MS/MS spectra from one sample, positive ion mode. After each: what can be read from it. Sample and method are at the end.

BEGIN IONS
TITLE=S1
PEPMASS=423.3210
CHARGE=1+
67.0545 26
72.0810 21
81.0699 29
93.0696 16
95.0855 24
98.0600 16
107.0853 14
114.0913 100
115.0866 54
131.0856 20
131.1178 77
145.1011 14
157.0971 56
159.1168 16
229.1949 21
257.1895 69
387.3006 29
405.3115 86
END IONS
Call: C24H43N2O4+; most likely C24H42N2O4 as [M+H]+. No structure assigned. Confidence 0.88. It comes off at 4.8 min.
Peak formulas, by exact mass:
- 67.0545: C5H7+
- 72.0810: C4H10N+
- 81.0699: C6H9+
- 93.0696: C7H9+
- 95.0855: C7H11+
- 98.0600: C5H8NO+
- 107.0853: C8H11+
- 114.0913: C6H12NO+
- 115.0866: C5H11N2O+
- 131.0856: C10H11+
- 131.1178: C6H15N2O+
- 145.1011: C11H13+
- 157.0971: C7H13N2O2+
- 159.1168: C12H15+
- 229.1949: C17H25+
- 387.3006: C24H39N2O2+ (loss of 2 H2O)
- 405.3115: C24H41N2O3+ (loss of H2O)

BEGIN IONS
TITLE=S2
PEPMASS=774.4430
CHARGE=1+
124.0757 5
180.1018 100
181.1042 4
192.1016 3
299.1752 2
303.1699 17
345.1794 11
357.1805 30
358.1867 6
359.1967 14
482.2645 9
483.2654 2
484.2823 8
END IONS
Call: No annotation. It comes off at 5.0 min.

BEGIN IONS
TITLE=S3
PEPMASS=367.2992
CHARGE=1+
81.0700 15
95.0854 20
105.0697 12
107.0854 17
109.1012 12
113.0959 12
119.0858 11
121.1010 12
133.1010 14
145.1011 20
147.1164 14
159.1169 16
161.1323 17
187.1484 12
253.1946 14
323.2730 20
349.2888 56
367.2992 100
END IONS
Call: Composition C26H39O+; not identified further. Confidence 0.97. It comes off at 4.8 min.
Peak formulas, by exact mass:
- 81.0700: C6H9+
- 95.0854: C7H11+
- 105.0697: C8H9+
- 107.0854: C8H11+
- 109.1012: C8H13+
- 113.0959: C7H13O+
- 119.0858: C9H11+
- 121.1010: C9H13+
- 133.1010: C10H13+
- 145.1011: C11H13+
- 147.1164: C11H15+
- 159.1169: C12H15+
- 161.1323: C12H17+
- 187.1484: C14H19+
- 253.1946: C19H25+
- 323.2730: C24H35+ (loss of C2H4O)
- 349.2888: C26H37+ (loss of H2O)
- 367.2992: precursor

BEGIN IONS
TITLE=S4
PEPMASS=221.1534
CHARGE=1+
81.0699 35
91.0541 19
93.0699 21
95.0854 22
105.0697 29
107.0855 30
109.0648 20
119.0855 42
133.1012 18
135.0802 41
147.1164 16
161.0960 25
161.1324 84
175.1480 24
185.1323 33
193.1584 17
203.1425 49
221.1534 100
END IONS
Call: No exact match. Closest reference: Walleminone, C=C1CC(O)C(O)C(C)C(=O)CC2C1CC2(C)C ([M+H-H2O]+ 235.1693), shifted by -14.0157 (-CH2). That gives C14H21O2+. Treat the relationship as a lead only. It comes off at 4.8 min.
Peak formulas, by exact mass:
- 81.0699: C6H9+
- 91.0541: C7H7+
- 93.0699: C7H9+
- 95.0854: C7H11+
- 105.0697: C8H9+
- 107.0855: C8H11+
- 109.0648: C7H9O+
- 119.0855: C9H11+
- 133.1012: C10H13+ (loss of C4H8O2)
- 135.0802: C9H11O+ (loss of C5H10O)
- 147.1164: C11H15+ (loss of C3H6O2)
- 161.0960: C11H13O+ (loss of C3H8O)
- 161.1324: C12H17+ (loss of C2H4O2)
- 175.1480: C13H19+ (loss of CH2O2)
- 185.1323: C14H17+ (loss of 2 H2O)
- 203.1425: C14H19O+ (loss of H2O)
- 221.1534: precursor

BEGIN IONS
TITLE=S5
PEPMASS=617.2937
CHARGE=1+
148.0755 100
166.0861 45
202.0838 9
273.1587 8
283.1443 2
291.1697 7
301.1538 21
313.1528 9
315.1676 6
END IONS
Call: Unknown. It comes off at 4.9 min.

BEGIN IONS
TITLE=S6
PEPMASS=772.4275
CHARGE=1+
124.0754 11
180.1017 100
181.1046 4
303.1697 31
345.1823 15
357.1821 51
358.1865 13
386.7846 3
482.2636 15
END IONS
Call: No confident match or formula. It comes off at 4.9 min.

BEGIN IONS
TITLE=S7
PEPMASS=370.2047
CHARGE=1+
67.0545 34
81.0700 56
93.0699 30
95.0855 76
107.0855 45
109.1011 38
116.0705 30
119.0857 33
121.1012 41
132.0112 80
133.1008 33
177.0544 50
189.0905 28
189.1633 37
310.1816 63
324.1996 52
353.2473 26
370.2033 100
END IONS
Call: C19H32NO4S+; most likely C19H31NO4S as [M+H]+. No structure assigned. Confidence 0.91. It comes off at 5.0 min.
Peak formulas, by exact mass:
- 67.0545: C5H7+
- 81.0700: C6H9+
- 93.0699: C7H9+
- 95.0855: C7H11+
- 107.0855: C8H11+
- 109.1011: C8H13+
- 116.0705: C5H10NO2+
- 119.0857: C9H11+
- 121.1012: C9H13+
- 132.0112: C4H6NO2S+
- 133.1008: C10H13+
- 177.0544: C10H9O3+
- 189.0905: C12H13O2+
- 189.1633: C14H21+
- 324.1996: C18H30NO2S+ (loss of CH2O2)
- 370.2033: precursor

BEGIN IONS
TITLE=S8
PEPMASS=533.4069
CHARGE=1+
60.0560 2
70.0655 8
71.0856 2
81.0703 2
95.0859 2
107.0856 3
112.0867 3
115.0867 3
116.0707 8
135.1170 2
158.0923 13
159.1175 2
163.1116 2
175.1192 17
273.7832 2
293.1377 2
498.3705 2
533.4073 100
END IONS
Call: Best ion formula, uncertain: C30H53N4O4+. Confidence 0.81. It comes off at 5.0 min.
Peak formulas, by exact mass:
- 70.0655: C4H8N+
- 71.0856: C5H11+
- 81.0703: C6H9+
- 95.0859: C7H11+
- 107.0856: C8H11+
- 112.0867: C5H10N3+
- 115.0867: C5H11N2O+
- 116.0707: C5H10NO2+
- 135.1170: C10H15+
- 158.0923: C6H12N3O2+
- 159.1175: C12H15+
- 163.1116: C11H15O+
- 175.1192: C6H15N4O2+
- 293.1377: C14H19N3O4+•
- 498.3705: C30H48N3O3+ (loss of H2O + NH3)
- 533.4073: precursor

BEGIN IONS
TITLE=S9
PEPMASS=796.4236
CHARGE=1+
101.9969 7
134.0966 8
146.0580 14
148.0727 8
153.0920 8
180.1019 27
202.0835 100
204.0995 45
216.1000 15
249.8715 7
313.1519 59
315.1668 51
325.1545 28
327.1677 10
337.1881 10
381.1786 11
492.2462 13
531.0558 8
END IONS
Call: No confident match or formula. It comes off at 5.0 min.

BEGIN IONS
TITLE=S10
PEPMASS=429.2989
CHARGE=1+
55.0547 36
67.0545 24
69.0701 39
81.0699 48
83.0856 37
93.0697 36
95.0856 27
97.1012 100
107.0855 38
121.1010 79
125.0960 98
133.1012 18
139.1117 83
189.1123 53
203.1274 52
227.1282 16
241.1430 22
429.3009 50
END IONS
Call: Composition C27H41O4+; not identified further. Confidence 0.98. It comes off at 4.8 min.
Peak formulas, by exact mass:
- 55.0547: C4H7+
- 67.0545: C5H7+
- 69.0701: C5H9+
- 81.0699: C6H9+
- 83.0856: C6H11+
- 93.0697: C7H9+
- 95.0856: C7H11+
- 97.1012: C7H13+
- 107.0855: C8H11+
- 121.1010: C9H13+
- 125.0960: C8H13O+
- 133.1012: C10H13+
- 139.1117: C9H15O+
- 189.1123: C9H17O4+
- 203.1274: C10H19O4+
- 227.1282: C12H19O4+
- 241.1430: C13H21O4+
- 429.3009: precursor

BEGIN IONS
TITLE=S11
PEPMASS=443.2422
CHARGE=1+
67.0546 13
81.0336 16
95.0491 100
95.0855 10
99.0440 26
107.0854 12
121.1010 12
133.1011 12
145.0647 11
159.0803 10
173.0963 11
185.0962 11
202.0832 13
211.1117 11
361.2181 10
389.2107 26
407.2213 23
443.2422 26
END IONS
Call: Composition C26H35O6+; not identified further. Confidence 1.00. It comes off at 4.9 min.
Peak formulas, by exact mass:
- 67.0546: C5H7+
- 81.0336: C5H5O+
- 95.0491: C6H7O+
- 95.0855: C7H11+
- 99.0440: C5H7O2+
- 107.0854: C8H11+
- 121.1010: C9H13+
- 133.1011: C10H13+
- 145.0647: C10H9O+
- 159.0803: C11H11O+
- 173.0963: C12H13O+
- 185.0962: C13H13O+
- 211.1117: C15H15O+
- 389.2107: C26H29O3+ (loss of 3 H2O)
- 407.2213: C26H31O4+ (loss of 2 H2O)
- 443.2422: precursor

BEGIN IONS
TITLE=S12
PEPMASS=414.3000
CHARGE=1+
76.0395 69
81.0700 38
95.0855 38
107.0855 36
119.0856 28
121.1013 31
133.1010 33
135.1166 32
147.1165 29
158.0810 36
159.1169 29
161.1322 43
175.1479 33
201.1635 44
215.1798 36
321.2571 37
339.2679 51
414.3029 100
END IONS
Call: Neutral formula C26H43NO5 ([M+H-2H2O]+); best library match Glycoursodeoxycholic acid, SMILES C12(C)CCC(O)CC1CC(O)C1C2CCC2(C)C(C(C)CCC(=O)NCC(=O)O)CCC12. It comes off at 5.0 min.
Peak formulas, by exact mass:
- 76.0395: C2H6NO2+
- 81.0700: C6H9+
- 95.0855: C7H11+
- 107.0855: C8H11+
- 119.0856: C9H11+
- 121.1013: C9H13+
- 133.1010: C10H13+
- 135.1166: C10H15+
- 147.1165: C11H15+
- 158.0810: C7H12NO3+ (*C(C)CCC(=O)NCC(=O)O)
- 159.1169: C12H15+
- 161.1322: C12H17+
- 175.1479: C13H19+
- 201.1635: C15H21+
- 215.1798: C16H23+
- 321.2571: C24H33+ (loss of C2H7NO3)
- 339.2679: C24H35O+ (loss of C2H5NO2)
- 414.3029: precursor

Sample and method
Sample origin: Homo sapiens
Acquired on: Q Exactive
Treatment: baseline (normal sleep)
Method: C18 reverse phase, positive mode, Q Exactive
Time: visit 2
Material: stool
Extract: ethanol-water (9:1)
Study: ONR Primary - Stool
Repository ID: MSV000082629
